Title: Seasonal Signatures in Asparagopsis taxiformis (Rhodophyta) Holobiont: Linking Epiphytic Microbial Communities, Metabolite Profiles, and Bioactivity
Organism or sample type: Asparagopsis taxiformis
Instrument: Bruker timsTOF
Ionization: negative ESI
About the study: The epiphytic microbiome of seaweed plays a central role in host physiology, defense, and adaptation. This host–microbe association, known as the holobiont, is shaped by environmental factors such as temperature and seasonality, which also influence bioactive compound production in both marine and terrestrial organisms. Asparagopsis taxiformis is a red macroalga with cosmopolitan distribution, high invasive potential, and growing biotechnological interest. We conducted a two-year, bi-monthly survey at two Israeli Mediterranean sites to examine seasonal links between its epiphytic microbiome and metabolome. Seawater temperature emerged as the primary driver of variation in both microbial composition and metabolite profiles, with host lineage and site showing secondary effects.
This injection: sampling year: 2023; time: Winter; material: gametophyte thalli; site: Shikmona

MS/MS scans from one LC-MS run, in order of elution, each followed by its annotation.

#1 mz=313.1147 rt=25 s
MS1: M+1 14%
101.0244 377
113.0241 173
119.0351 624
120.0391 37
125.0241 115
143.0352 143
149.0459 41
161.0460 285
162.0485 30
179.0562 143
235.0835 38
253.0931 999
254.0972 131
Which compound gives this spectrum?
C11H21O10-; most likely C9H18O8 as [M+CH3COO]-. No structure assigned.
Structure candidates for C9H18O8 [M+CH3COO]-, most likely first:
  0.19 3-(2,3-dihydroxypropoxy)-6-(hydroxymethyl)oxane-2,4,5-triol, OCC(O)COC1C(O)OC(CO)C(O)C1O
  0.12 OCC(O)COC1OC(CO)C(O)C(O)C1O
  0.09 2-(alpha-galactosyl)glycerol, OCC(CO)OC1OC(CO)C(O)C(O)C1O
  0.03 6-(2,3-dihydroxypropoxymethyl)oxane-2,3,4,5-tetrol, OCC(O)COCC1OC(O)C(O)C(O)C1O
  0.57 something else
Annotated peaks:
  253.0931 = C9H17O8- (loss of C2H4O2)
  179.0562 = C6H11O6- (loss of C5H10O4)
  161.0460 = C6H9O5- (loss of C5H12O5)
  149.0459 = C5H9O5- (loss of C6H12O5)
  143.0352 = C6H7O4- (loss of C5H14O6)
  125.0241 = C6H5O3- (loss of C5H16O7)
  119.0351 = C4H7O4- (loss of C7H14O6)
  113.0241 = C5H5O3-
  101.0244 = C4H5O3-

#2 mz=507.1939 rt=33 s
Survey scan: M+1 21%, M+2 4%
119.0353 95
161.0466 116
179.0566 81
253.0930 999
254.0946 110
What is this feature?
The ion is C18H35O16-.
Annotated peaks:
  253.0930 = C9H17O8-
  179.0566 = C6H11O6-
  161.0466 = C6H9O5-
  119.0353 = C4H7O4-

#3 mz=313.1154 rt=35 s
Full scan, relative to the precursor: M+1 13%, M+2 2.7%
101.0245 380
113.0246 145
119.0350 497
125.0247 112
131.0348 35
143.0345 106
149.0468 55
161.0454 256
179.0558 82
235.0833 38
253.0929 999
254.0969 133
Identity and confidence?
C11H21O10-; most likely C9H18O8 as [M+CH3COO]-. No structure assigned.
Structure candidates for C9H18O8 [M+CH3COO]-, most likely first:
  0.19 3-(2,3-dihydroxypropoxy)-6-(hydroxymethyl)oxane-2,4,5-triol, OCC(O)COC1C(O)OC(CO)C(O)C1O
  0.12 OCC(O)COC1OC(CO)C(O)C(O)C1O
  0.09 2-(alpha-galactosyl)glycerol, OCC(CO)OC1OC(CO)C(O)C(O)C1O
  0.03 6-(2,3-dihydroxypropoxymethyl)oxane-2,3,4,5-tetrol, OCC(O)COCC1OC(O)C(O)C(O)C1O
  0.57 something else
Annotated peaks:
  253.0929 = C9H17O8- (loss of C2H4O2)
  179.0558 = C6H11O6- (loss of C5H10O4)
  161.0454 = C6H9O5- (loss of C5H12O5)
  143.0345 = C6H7O4- (loss of C5H14O6)
  125.0247 = C6H5O3- (loss of C5H16O7)
  119.0350 = C4H7O4- (loss of C7H14O6)
  113.0246 = C5H5O3-
  101.0245 = C4H5O3-

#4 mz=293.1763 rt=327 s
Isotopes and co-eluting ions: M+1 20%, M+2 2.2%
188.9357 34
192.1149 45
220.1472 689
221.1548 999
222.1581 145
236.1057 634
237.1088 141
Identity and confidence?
The ion is C17H25O4-.
Annotated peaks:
  236.1057 = C13H16O4-•
  221.1548 = C14H21O2- (loss of C3H4O2)
  220.1472 = C14H20O2-•

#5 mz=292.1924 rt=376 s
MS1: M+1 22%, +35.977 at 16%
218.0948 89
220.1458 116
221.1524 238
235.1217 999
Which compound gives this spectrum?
C17H26NO3-; most likely C17H27NO3 as [M-H]-. No structure assigned.
Annotated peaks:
  235.1217 = C13H17NO3-•

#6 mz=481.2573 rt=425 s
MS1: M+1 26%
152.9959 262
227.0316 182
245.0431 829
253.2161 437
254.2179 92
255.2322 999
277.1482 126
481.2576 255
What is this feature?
LPG 16:1, C22H43O9P, [M-H]-; lysophosphatidylglycerol by its class-specific fragments. Double-bond position and branching are not determined.
Annotated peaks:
  481.2576 = C22H42O9P- precursor
  255.2322 = C16H31O2-
  245.0431 = C6H14O8P-
  152.9959 = C3H6O5P-

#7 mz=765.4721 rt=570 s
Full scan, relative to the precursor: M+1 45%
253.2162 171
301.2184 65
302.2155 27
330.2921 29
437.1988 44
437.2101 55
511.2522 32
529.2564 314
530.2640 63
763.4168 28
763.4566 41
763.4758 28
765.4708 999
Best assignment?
Tentative composition C42H70O10P-.
Annotated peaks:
  765.4708 = C42H70O10P- precursor
  530.2640 = C26H43O9P-•
  529.2564 = C26H42O9P-
  437.2101 = C23H34O6P-
  301.2184 = C20H29O2-

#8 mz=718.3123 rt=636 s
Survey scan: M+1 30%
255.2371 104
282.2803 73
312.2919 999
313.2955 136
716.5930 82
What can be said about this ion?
Ion C35H41FN9O7-; neutral C35H42FN9O7, RDBE 19; structure open.

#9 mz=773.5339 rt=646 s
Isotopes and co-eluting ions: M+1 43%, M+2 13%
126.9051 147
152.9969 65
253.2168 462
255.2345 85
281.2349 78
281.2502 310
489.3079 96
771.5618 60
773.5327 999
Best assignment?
[M-H]- of PG 18:1_18:1, C42H79O10P (rule-based lipid annotation). Chain lengths come from the fragments; sn-positions and double-bond positions are open.
Annotated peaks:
  773.5327 = C42H78O10P- precursor
  253.2168 = C16H29O2-
  152.9969 = C3H6O5P-

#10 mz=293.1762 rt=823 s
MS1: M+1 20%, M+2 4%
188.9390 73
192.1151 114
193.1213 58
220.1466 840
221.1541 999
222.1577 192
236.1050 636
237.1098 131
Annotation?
The ion is C17H25O4-.
Annotated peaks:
  236.1050 = C13H16O4-•
  221.1541 = C14H21O2- (loss of C3H4O2)
  220.1466 = C14H20O2-•
  192.1151 = C12H16O2-•
